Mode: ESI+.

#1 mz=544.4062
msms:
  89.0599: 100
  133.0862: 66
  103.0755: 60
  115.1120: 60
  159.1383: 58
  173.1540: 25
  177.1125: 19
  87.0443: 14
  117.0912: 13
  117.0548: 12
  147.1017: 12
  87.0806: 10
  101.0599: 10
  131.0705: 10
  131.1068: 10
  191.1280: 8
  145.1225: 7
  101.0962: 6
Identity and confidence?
Likely formula C26H54O10 ([M+NH4]+, ion C26H58NO10+). Eluted at 532 s.
Peak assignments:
87.0443 = C4H7O2+
87.0806 = C5H11O+
89.0599 = C4H9O2+
101.0599 = C5H9O2+
101.0962 = C6H13O+
103.0755 = C5H11O2+
115.1120 = C7H15O+
117.0548 = C5H9O3+
117.0912 = C6H13O2+
131.0705 = C6H11O3+
131.1068 = C7H15O2+
145.1225 = C8H17O2+
147.1017 = C7H15O3+
159.1383 = C9H19O2+
173.1540 = C10H21O2+
177.1125 = C8H17O4+
191.1280 = C9H19O4+

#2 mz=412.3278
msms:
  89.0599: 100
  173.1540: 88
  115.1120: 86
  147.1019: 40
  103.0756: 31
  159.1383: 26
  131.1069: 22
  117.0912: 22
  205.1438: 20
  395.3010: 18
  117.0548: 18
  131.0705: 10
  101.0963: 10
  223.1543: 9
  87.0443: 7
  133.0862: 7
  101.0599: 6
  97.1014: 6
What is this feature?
Likely formula C20H42O7 ([M+NH4]+, ion C20H46NO7+). Class: Organooxygen compounds. Eluted at 536 s.
Chance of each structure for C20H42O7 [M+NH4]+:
9% CCCCOCC(C)OCC(C)OCC(C)OCC(C)OCCOCCO (in silico)
4% CCCCOCCCOCCCOCCCOCCCOCCOCCO (in silico)
87% none of these
Peak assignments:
87.0443 = C4H7O2+
89.0599 = C4H9O2+
97.1014 = C7H13+
101.0599 = C5H9O2+
101.0963 = C6H13O+
103.0756 = C5H11O2+
115.1120 = C7H15O+
117.0548 = C5H9O3+
117.0912 = C6H13O2+
131.0705 = C6H11O3+
131.1069 = C7H15O2+
147.1019 = C7H15O3+
159.1383 = C9H19O2+
173.1540 = C10H21O2+
205.1438 = C10H21O4+
223.1543 = C10H23O5+
395.3010 = C20H43O7+ loss of NH3

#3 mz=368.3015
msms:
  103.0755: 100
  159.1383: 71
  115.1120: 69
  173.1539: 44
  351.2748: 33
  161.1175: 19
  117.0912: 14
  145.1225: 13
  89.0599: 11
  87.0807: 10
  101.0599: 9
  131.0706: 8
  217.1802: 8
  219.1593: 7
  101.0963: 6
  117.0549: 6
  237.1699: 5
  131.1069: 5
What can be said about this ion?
Likely formula C18H38O6 ([M+NH4]+, ion C18H42NO6+). Eluted at 536 s.
Peak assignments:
87.0807 = C5H11O+
89.0599 = C4H9O2+
101.0599 = C5H9O2+
101.0963 = C6H13O+
103.0755 = C5H11O2+
115.1120 = C7H15O+
117.0549 = C5H9O3+
117.0912 = C6H13O2+
131.0706 = C6H11O3+
131.1069 = C7H15O2+
145.1225 = C8H17O2+
159.1383 = C9H19O2+
161.1175 = C8H17O3+
173.1539 = C10H21O2+
237.1699 = C11H25O5+
351.2748 = C18H39O6+ loss of NH3

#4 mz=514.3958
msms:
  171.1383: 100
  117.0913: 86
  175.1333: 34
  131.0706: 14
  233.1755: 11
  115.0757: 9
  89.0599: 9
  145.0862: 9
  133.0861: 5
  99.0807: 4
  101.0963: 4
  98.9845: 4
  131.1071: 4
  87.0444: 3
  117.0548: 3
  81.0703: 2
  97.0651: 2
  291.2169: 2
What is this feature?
Likely formula C25H52O9 ([M+NH4]+, ion C25H56NO9+). Eluted at 536 s.
Peak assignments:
89.0599 = C4H9O2+
99.0807 = C6H11O+
101.0963 = C6H13O+
115.0757 = C6H11O2+
117.0913 = C6H13O2+
131.0706 = C6H11O3+
145.0862 = C7H13O3+
171.1383 = C10H19O2+
175.1333 = C9H19O3+
233.1755 = C12H25O4+

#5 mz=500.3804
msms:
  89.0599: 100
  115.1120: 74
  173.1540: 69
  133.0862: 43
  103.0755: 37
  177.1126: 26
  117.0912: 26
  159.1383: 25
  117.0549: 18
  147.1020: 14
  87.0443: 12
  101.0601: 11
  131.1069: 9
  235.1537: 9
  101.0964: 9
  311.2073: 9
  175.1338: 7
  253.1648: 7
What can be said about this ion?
Likely formula C24H50O9 ([M+NH4]+, ion C24H54NO9+). Class: Organooxygen compounds. Eluted at 537 s.
Peak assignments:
87.0443 = C4H7O2+
89.0599 = C4H9O2+
101.0601 = C5H9O2+
101.0964 = C6H13O+
103.0755 = C5H11O2+
115.1120 = C7H15O+
117.0549 = C5H9O3+
117.0912 = C6H13O2+
131.1069 = C7H15O2+
147.1020 = C7H15O3+
159.1383 = C9H19O2+
173.1540 = C10H21O2+
175.1338 = C9H19O3+
177.1126 = C8H17O4+
235.1537 = C11H23O5+
253.1648 = C11H25O6+
311.2073 = C14H31O7+

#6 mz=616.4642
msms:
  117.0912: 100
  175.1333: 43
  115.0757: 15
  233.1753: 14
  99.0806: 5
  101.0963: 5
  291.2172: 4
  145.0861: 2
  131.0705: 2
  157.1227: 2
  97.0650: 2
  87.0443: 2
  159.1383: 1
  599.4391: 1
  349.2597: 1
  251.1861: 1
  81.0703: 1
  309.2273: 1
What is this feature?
PPG (10), CC(O)COC(C)COC(C)COC(C)COC(C)COC(C)COC(C)COC(C)COC(C)COC(C)CO or a close isomer (C30H62O11, [M+NH4]+). Eluted at 539 s.
Chance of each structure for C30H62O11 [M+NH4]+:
48% PPG (10), CC(O)COC(C)COC(C)COC(C)COC(C)COC(C)COC(C)COC(C)COC(C)COC(C)CO
10% CC(O)COC(C)COC(C)COC(C)COC(C)COCC(C)OCC(C)OCC(C)OCC(C)OCC(C)O
42% none of these
Peak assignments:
99.0806 = C6H11O+
101.0963 = C6H13O+
115.0757 = C6H11O2+
117.0912 = C6H13O2+
175.1333 = C9H19O3+
233.1753 = C12H25O4+

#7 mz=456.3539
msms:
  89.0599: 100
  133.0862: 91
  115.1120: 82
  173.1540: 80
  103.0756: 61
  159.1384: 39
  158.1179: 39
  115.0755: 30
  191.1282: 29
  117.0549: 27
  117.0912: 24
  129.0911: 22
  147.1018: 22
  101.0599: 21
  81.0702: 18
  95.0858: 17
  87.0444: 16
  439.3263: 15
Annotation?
The ion is C22H50NO8+. Eluted at 539 s.
Peak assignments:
81.0702 = C6H9+
87.0444 = C4H7O2+
89.0599 = C4H9O2+
95.0858 = C7H11+
101.0599 = C5H9O2+
103.0756 = C5H11O2+
115.0755 = C6H11O2+
115.1120 = C7H15O+
117.0549 = C5H9O3+
117.0912 = C6H13O2+
129.0911 = C7H13O2+
147.1018 = C7H15O3+
158.1179 = C8H16NO2+
159.1384 = C9H19O2+
173.1540 = C10H21O2+
191.1282 = C9H19O4+
439.3263 = C22H47O8+ loss of NH3

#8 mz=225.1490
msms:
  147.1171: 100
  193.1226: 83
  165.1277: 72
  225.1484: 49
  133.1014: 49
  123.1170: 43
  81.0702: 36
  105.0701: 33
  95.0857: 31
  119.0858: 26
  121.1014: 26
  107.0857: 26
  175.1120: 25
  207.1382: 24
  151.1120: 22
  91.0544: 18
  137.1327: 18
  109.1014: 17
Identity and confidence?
Likely formula C13H20O3 ([M+H]+, ion C13H21O3+). Eluted at 541 s.
Peak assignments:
81.0702 = C6H9+
91.0544 = C7H7+
95.0857 = C7H11+
105.0701 = C8H9+
107.0857 = C8H11+
109.1014 = C8H13+
119.0858 = C9H11+
121.1014 = C9H13+
123.1170 = C9H15+
137.1327 = C10H17+ loss of C3H4O3
147.1171 = C11H15+ loss of C2H6O3
151.1120 = C10H15O+ loss of C3H6O2
165.1277 = C11H17O+ loss of C2H4O2
175.1120 = C12H15O+ loss of CH6O2
193.1226 = C12H17O2+ loss of CH4O
207.1382 = C13H19O2+ loss of H2O
225.1484 = C13H21O3+ (precursor)

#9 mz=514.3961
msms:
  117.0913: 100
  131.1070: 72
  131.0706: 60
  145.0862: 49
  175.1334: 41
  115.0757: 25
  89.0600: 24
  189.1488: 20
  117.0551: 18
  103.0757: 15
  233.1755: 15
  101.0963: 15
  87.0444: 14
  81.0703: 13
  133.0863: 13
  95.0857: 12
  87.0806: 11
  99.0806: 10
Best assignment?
Likely formula C25H52O9 ([M+NH4]+, ion C25H56NO9+). Eluted at 542 s.
Peak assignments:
81.0703 = C6H9+
87.0444 = C4H7O2+
87.0806 = C5H11O+
89.0600 = C4H9O2+
95.0857 = C7H11+
99.0806 = C6H11O+
101.0963 = C6H13O+
103.0757 = C5H11O2+
115.0757 = C6H11O2+
117.0551 = C5H9O3+
117.0913 = C6H13O2+
131.0706 = C6H11O3+
131.1070 = C7H15O2+
145.0862 = C7H13O3+
175.1334 = C9H19O3+
189.1488 = C10H21O3+
233.1755 = C12H25O4+

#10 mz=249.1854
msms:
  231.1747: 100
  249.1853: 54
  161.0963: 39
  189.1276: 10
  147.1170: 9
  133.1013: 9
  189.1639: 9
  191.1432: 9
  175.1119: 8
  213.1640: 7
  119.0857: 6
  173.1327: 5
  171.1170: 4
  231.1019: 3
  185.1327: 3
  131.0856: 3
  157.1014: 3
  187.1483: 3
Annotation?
Likely formula C16H24O2 ([M+H]+, ion C16H25O2+). Eluted at 544 s.
Peak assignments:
119.0857 = C9H11+
147.1170 = C11H15+
161.0963 = C11H13O+ loss of C5H12O
171.1170 = C13H15+ loss of C3H10O2
173.1327 = C13H17+ loss of C3H8O2
175.1119 = C12H15O+ loss of C4H10O
189.1276 = C13H17O+ loss of C3H8O
189.1639 = C14H21+ loss of C2H4O2
191.1432 = C13H19O+ loss of C3H6O
213.1640 = C16H21+ loss of 2 H2O
231.1747 = C16H23O+ loss of H2O
249.1853 = C16H25O2+ (precursor)

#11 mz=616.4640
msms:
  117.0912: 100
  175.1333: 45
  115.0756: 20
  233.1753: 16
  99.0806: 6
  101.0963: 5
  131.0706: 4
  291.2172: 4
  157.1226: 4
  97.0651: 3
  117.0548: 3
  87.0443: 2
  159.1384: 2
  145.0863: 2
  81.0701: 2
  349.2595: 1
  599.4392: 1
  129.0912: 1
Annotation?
PPG (10), CC(O)COC(C)COC(C)COC(C)COC(C)COC(C)COC(C)COC(C)COC(C)COC(C)CO or a close isomer (C30H62O11, [M+NH4]+). Eluted at 545 s.
Chance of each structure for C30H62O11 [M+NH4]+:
48% PPG (10), CC(O)COC(C)COC(C)COC(C)COC(C)COC(C)COC(C)COC(C)COC(C)COC(C)CO
10% CC(O)COC(C)COC(C)COC(C)COC(C)COCC(C)OCC(C)OCC(C)OCC(C)OCC(C)O
42% none of these
Peak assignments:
99.0806 = C6H11O+
101.0963 = C6H13O+
115.0756 = C6H11O2+
117.0912 = C6H13O2+
131.0706 = C6H11O3+
175.1333 = C9H19O3+
233.1753 = C12H25O4+
291.2172 = C15H31O5+

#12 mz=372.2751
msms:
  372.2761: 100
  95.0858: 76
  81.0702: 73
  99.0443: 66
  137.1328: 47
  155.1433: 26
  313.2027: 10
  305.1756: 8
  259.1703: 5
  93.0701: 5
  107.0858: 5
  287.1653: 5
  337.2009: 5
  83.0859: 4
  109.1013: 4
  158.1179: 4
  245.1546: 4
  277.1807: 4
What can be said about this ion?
The ion is C20H38NO5+. Eluted at 551 s.
Peak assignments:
81.0702 = C6H9+
83.0859 = C6H11+
93.0701 = C7H9+
95.0858 = C7H11+
99.0443 = C5H7O2+
107.0858 = C8H11+
109.1013 = C8H13+
137.1328 = C10H17+
155.1433 = C10H19O+
158.1179 = C8H16NO2+
259.1703 = C17H23O2+
277.1807 = C17H25O3+ loss of C3H13NO2
372.2761 = C20H38NO5+ (precursor)

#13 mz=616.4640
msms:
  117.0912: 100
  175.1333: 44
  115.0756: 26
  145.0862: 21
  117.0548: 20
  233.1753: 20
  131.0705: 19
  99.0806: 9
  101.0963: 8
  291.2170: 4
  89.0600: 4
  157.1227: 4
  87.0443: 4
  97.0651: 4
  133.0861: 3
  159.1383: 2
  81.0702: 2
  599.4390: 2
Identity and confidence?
PPG (10), CC(O)COC(C)COC(C)COC(C)COC(C)COC(C)COC(C)COC(C)COC(C)COC(C)CO or a close isomer (C30H62O11, [M+NH4]+). Class: Organooxygen compounds. Eluted at 551 s.
Chance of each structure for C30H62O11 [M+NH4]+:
47% PPG (10), CC(O)COC(C)COC(C)COC(C)COC(C)COC(C)COC(C)COC(C)COC(C)COC(C)CO
10% CC(O)COC(C)COC(C)COC(C)COC(C)COCC(C)OCC(C)OCC(C)OCC(C)OCC(C)O
43% none of these
Peak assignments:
89.0600 = C4H9O2+
99.0806 = C6H11O+
101.0963 = C6H13O+
115.0756 = C6H11O2+
117.0548 = C5H9O3+
117.0912 = C6H13O2+
131.0705 = C6H11O3+
145.0862 = C7H13O3+
157.1227 = C9H17O2+
175.1333 = C9H19O3+
233.1753 = C12H25O4+
291.2170 = C15H31O5+

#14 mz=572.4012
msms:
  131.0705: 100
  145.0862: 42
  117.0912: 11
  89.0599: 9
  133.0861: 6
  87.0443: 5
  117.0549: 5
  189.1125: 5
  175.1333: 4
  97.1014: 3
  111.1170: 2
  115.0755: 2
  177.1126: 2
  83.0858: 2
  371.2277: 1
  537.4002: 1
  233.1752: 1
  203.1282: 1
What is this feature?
Likely formula C27H54O11 ([M+NH4]+, ion C27H58NO11+). Eluted at 552 s.
Peak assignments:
87.0443 = C4H7O2+
89.0599 = C4H9O2+
117.0549 = C5H9O3+
117.0912 = C6H13O2+
131.0705 = C6H11O3+
145.0862 = C7H13O3+
189.1125 = C9H17O4+

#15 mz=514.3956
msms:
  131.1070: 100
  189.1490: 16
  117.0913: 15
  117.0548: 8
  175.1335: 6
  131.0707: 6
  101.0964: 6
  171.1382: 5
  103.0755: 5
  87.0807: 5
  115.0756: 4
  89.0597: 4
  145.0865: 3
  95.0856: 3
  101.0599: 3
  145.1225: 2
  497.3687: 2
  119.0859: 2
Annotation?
Likely formula C25H52O9 ([M+NH4]+, ion C25H56NO9+). Class: Organooxygen compounds. Eluted at 552 s.
Peak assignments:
87.0807 = C5H11O+
101.0964 = C6H13O+
103.0755 = C5H11O2+
117.0548 = C5H9O3+
117.0913 = C6H13O2+
131.0707 = C6H11O3+
131.1070 = C7H15O2+
171.1382 = C10H19O2+
175.1335 = C9H19O3+
189.1490 = C10H21O3+

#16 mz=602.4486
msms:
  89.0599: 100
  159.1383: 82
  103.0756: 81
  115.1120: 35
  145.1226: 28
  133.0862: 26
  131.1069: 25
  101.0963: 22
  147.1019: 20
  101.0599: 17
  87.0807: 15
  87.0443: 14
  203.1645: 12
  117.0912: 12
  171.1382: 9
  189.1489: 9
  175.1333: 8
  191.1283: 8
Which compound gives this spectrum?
Likely formula C29H60O11 ([M+NH4]+, ion C29H64NO11+). Eluted at 555 s.
Peak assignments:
87.0443 = C4H7O2+
87.0807 = C5H11O+
89.0599 = C4H9O2+
101.0599 = C5H9O2+
101.0963 = C6H13O+
103.0756 = C5H11O2+
115.1120 = C7H15O+
117.0912 = C6H13O2+
131.1069 = C7H15O2+
145.1226 = C8H17O2+
147.1019 = C7H15O3+
159.1383 = C9H19O2+
171.1382 = C10H19O2+
175.1333 = C9H19O3+
189.1489 = C10H21O3+
191.1283 = C9H19O4+
203.1645 = C11H23O3+

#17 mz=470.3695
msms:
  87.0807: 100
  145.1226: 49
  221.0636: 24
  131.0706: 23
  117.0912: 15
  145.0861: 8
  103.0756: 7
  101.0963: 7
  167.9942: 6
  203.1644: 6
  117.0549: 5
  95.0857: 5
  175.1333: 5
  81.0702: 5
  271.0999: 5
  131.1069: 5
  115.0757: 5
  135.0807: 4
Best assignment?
Likely formula C23H48O8 ([M+NH4]+, ion C23H52NO8+). Eluted at 556 s.
Chance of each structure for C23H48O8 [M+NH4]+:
26% CCOCC(C)OCC(C)OCC(C)OCC(C)OCC(C)OCC(C)OCC(C)O
9% CCOC(C)COC(C)COC(C)COC(C)COC(C)COC(C)COC(C)CO
65% none of these
Peak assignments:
81.0702 = C6H9+
87.0807 = C5H11O+
95.0857 = C7H11+
101.0963 = C6H13O+
103.0756 = C5H11O2+
115.0757 = C6H11O2+
117.0549 = C5H9O3+
117.0912 = C6H13O2+
131.0706 = C6H11O3+
131.1069 = C7H15O2+
135.0807 = C9H11O+
145.0861 = C7H13O3+
145.1226 = C8H17O2+
175.1333 = C9H19O3+
203.1644 = C11H23O3+

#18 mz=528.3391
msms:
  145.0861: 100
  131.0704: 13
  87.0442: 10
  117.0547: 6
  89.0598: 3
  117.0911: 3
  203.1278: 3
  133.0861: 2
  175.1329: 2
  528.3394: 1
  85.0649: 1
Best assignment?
Likely formula C24H46O11 ([M+NH4]+, ion C24H50NO11+). Eluted at 556 s.
Chance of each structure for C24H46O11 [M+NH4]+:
13% C=CCOCCOCCOCCOCCOCCOCCOCCOCCOCCC(=O)OCC
12% CCOC(=O)CCOCCOCCOCCOCCOCCOCCOCCOC1CCCCO1
75% none of these
Peak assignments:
87.0442 = C4H7O2+
117.0547 = C5H9O3+
131.0704 = C6H11O3+
145.0861 = C7H13O3+
528.3394 = C24H50NO11+ (precursor)

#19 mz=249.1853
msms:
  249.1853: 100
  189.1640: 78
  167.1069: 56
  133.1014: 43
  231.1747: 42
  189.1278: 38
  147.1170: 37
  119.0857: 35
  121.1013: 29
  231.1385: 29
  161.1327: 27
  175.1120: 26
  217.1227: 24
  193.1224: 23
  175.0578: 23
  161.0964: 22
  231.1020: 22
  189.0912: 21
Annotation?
The ion is C16H25O2+. Eluted at 559 s.
Peak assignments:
119.0857 = C9H11+
121.1013 = C9H13+
147.1170 = C11H15+
161.0964 = C11H13O+ loss of C5H12O
161.1327 = C12H17+ loss of C4H8O2
167.1069 = C10H15O2+ loss of C6H10
175.1120 = C12H15O+ loss of C4H10O
189.1278 = C13H17O+ loss of C3H8O
189.1640 = C14H21+ loss of C2H4O2
193.1224 = C12H17O2+ loss of C4H8
231.1747 = C16H23O+ loss of H2O
249.1853 = C16H25O2+ (precursor)

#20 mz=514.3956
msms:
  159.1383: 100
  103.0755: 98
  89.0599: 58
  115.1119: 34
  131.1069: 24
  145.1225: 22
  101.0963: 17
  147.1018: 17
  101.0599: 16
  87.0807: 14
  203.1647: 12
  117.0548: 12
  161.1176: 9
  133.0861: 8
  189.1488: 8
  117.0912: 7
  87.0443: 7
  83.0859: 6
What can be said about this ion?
Likely formula C25H52O9 ([M+NH4]+, ion C25H56NO9+). Eluted at 561 s.
Peak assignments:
83.0859 = C6H11+
87.0443 = C4H7O2+
87.0807 = C5H11O+
89.0599 = C4H9O2+
101.0599 = C5H9O2+
101.0963 = C6H13O+
103.0755 = C5H11O2+
115.1119 = C7H15O+
117.0548 = C5H9O3+
117.0912 = C6H13O2+
131.1069 = C7H15O2+
145.1225 = C8H17O2+
147.1018 = C7H15O3+
159.1383 = C9H19O2+
161.1176 = C8H17O3+
189.1488 = C10H21O3+
203.1647 = C11H23O3+

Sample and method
Source given for the study: environmental samples
MS platform: Q Exactive
Preparation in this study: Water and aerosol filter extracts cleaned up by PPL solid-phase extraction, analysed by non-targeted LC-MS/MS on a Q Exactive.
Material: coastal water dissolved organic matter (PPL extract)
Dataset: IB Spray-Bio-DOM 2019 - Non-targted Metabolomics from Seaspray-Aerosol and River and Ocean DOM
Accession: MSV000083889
